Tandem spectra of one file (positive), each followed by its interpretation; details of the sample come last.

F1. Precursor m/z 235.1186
70.0648 ... 36 = C4H8N+; 82.0524 ... 22; 110.0710 ... 100 = C5H8N3+; 138.0668 ... 8 = C6H8N3O+; 162.1029 ... 11 = C9H12N3+; 235.1188 ... 71 = C11H15N4O2+ (precursor)
Result: C11H14N4O2, seen as [M+H]+. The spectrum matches Cyclo(his-pro), O=C1NC(Cc2cnc[nH]2)C(=O)N2CCCC12 (MSI level 2). Retention 19.6 min. Energy setting: 50.

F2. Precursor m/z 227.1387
58.0651 ... 62 = C3H8N+; 61.9531 ... 20; 68.0495 ... 88 = C4H6N+; 69.0697 ... 35 = C5H9+; 70.0652 ... 100 = C4H8N+; 72.0808 ... 25 = C4H10N+; 82.0651 ... 39 = C5H8N+; 84.0808 ... 22 = C5H10N+; 86.0964 ... 68 = C5H12N+; 113.0713 ... 45 = C5H9N2O+; 114.0549 ... 24 = C5H8NO2+; 124.1121 ... 40 = C8H14N+; 125.0716 ... 23 = C6H9N2O+; 153.1385 ... 78 = C9H17N2+; 181.1334 ... 87 = C10H17N2O+; 210.1326 ... 36; 214.1606 ... 20; 227.1386 ... 50 = C11H19N2O3+ (precursor)
Result: C11H19N2O3+; most likely C11H18N2O3 as [M+H]+. No structure assigned. Estimated probability 0.94. Retention 19.6 min. Energy setting: 50.
Ranked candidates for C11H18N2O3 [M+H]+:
  cyclo(L-Leu-L-4-Hyp), CC(C)CC1NC(=O)C2CC(O)CN2C1=O, p=12%
  CC(C)CC1NC(=O)C2C(O)CCN2C1=O, p=10%
  CCC(C)C1NC(=O)C2C(O)CCN2C1=O, p=7%
  CCC(C)C1NC(=O)C2CCC(O)N2C1=O, p=4%
  Staphyloamide A, CCC(C)C1NC(=O)C2(O)CCCN2C1=O, p=4%
  something else, p=63%

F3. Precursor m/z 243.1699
64.9981 ... 8; 70.0651 ... 46 = C4H8N+; 84.0444 ... 27 = C4H6NO+; 84.0807 ... 49 = C5H10N+; 86.0964 ... 30 = C5H12N+; 94.8875 ... 7; 98.0598 ... 100 = C5H8NO+; 98.0962 ... 92 = C6H12N+; 126.0547 ... 17 = C6H8NO2+; 197.1288 ... 9 = C10H17N2O2+; 243.1714 ... 11 = C12H23N2O3+ (precursor)
Result: The ion is C12H23N2O3+. Estimated probability 0.96. Retention 19.6 min. Energy setting: 50.

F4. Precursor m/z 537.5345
57.0697 ... 5 = C4H9+; 281.2958 ... 15 = C18H37N2+; 282.2789 ... 100 = C18H36NO+; 299.3029 ... 6; 412.9869 ... 4
Result: C34H69N2O2+; most likely C34H68N2O2 as [M+H]+. No structure assigned. Estimated probability 0.99. Retention 19.6 min. Energy setting: 50.
Ranked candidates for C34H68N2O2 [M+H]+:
  N-[2-(hexadecanoylamino)ethyl]hexadecanamide, CCCCCCCCCCCCCCCC(=O)NCCNC(=O)CCCCCCCCCCCCCCC, p=59%
  something else, p=41%

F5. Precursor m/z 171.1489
46.0652 ... 96 = C2H8N+; 72.0444 ... 100 = C3H6NO+; 72.0811 ... 41 = C4H10N+; 126.0915 ... 52 = C7H12NO+
Result: C9H19N2O+; most likely C9H18N2O as [M+H]+. No structure assigned. Estimated probability 0.91. Retention 19.6 min. Energy setting: 50.

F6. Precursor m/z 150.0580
56.0494 ... 100 = C3H6N+; 61.0105 ... 66 = C2H5S+; 74.0236 ... 6 = C2H4NO2+; 74.0599 ... 5 = C3H8NO+; 84.0441 ... 3 = C4H6NO+; 87.0259 ... 11 = C4H7S+; 102.0548 ... 10 = C4H8NO2+; 104.0527 ... 41 = C4H10NS+; 133.0317 ... 29 = C5H9O2S+; 150.0571 ... 5 = C5H12NO2S+ (precursor)
Result: [M+H]+ of Methionine (C5H11NO2S); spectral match. CSCCC(N)C(=O)O. Retention 19.6 min. Energy setting: 50.

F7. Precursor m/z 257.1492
70.0650 ... 45 = C4H8N+; 84.0809 ... 4 = C5H10N+; 98.0599 ... 100 = C5H8NO+; 98.0964 ... 83 = C6H12N+; 126.0551 ... 16 = C6H8NO2+; 211.1437 ... 6 = C11H19N2O2+
Result: C12H21N2O4+; most likely C12H20N2O4 as [M+H]+. No structure assigned. Estimated probability 0.76. Retention 19.6 min. Energy setting: 50.
Ranked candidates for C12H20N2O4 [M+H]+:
  CCC(C)C(NC(=O)CN1CCCC1=O)C(=O)O, p=10%
  CC(C)CC(NC(=O)C1CCCN1C=O)C(=O)O (in silico), p=6%
  CCC(C)C(NC(=O)C1CCCN1C=O)C(=O)O (in silico), p=5%
  CC(C)CC(NC(=O)CN1CCCC1=O)C(=O)O, p=3%
  something else, p=76%

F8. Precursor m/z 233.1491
56.0496 ... 25 = C3H6N+; 72.0807 ... 18 = C4H10N+; 74.0598 ... 100 = C3H8NO+; 86.0964 ... 55 = C5H12N+
Result: C10H21N2O4+; most likely C10H20N2O4 as [M+H]+. No structure assigned. Estimated probability 0.98. Retention 19.6 min. Energy setting: 50.
Ranked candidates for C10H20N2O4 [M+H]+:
  Threonylleucine, CC(C)CC(NC(=O)C(N)C(C)O)C(=O)O, p=11%
  Thr-Ile, CCC(C)C(NC(=O)C(N)C(C)O)C(=O)O, p=5%
  something else, p=84%

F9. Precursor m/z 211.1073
70.0650 ... 96 = C4H8N+; 72.0808 ... 7 = C4H10N+; 84.0442 ... 14 = C4H6NO+; 84.0807 ... 7 = C5H10N+; 86.0966 ... 14 = C5H12N+; 98.0598 ... 100 = C5H8NO+; 111.0553 ... 20 = C5H7N2O+; 126.0543 ... 11 = C6H8NO2+; 211.1082 ... 6 = C10H15N2O3+ (precursor)
Result: The ion is C10H15N2O3+. Estimated probability 0.99. Retention 19.6 min. Energy setting: 50.
Ranked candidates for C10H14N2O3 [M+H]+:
  Cyclic-Pro-hyp, O=C1C2CC(O)CN2C(=O)C2CCCN12, p=10%
  something else, p=90%

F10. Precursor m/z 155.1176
56.9230 ... 39; 69.0412 ... 44; 70.0651 ... 59 = C4H8N+; 84.0806 ... 72 = C5H10N+; 86.0965 ... 100 = C5H12N+; 86.8767 ... 43; 110.0705 ... 44
Result: The ion is C8H15N2O+. Estimated probability 0.92. Retention 19.6 min. Energy setting: 50.

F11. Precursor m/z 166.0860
93.0697 ... 2 = C7H9+; 103.0542 ... 13 = C8H7+; 107.0491 ... 3 = C7H7O+; 120.0806 ... 100 = C8H10N+; 131.0488 ... 2 = C9H7O+
Result: Putatively Phenylalanine (C9H11NO2, [M+H]+): NC(Cc1ccccc1)C(=O)O. Retention 19.6 min. Energy setting: 50.

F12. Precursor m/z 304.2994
58.0650 ... 39 = C3H8N+; 91.0541 ... 100 = C7H7+; 212.2372 ... 19 = C14H30N+; 304.2999 ... 35 = C21H38N+ (precursor)
Result: The ion is C21H38N+. Likely class: Benzene and substituted derivatives. Estimated probability 1.00. Retention 19.6 min. Energy setting: 50.

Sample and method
Sample origin: Escherichia coli
Mass spectrometer: Thermo Orbitrap Exploris 240
Dose: 4x MIC
Time: 0 h
Strain: clinical isolate
Material: culture supernatant
Study: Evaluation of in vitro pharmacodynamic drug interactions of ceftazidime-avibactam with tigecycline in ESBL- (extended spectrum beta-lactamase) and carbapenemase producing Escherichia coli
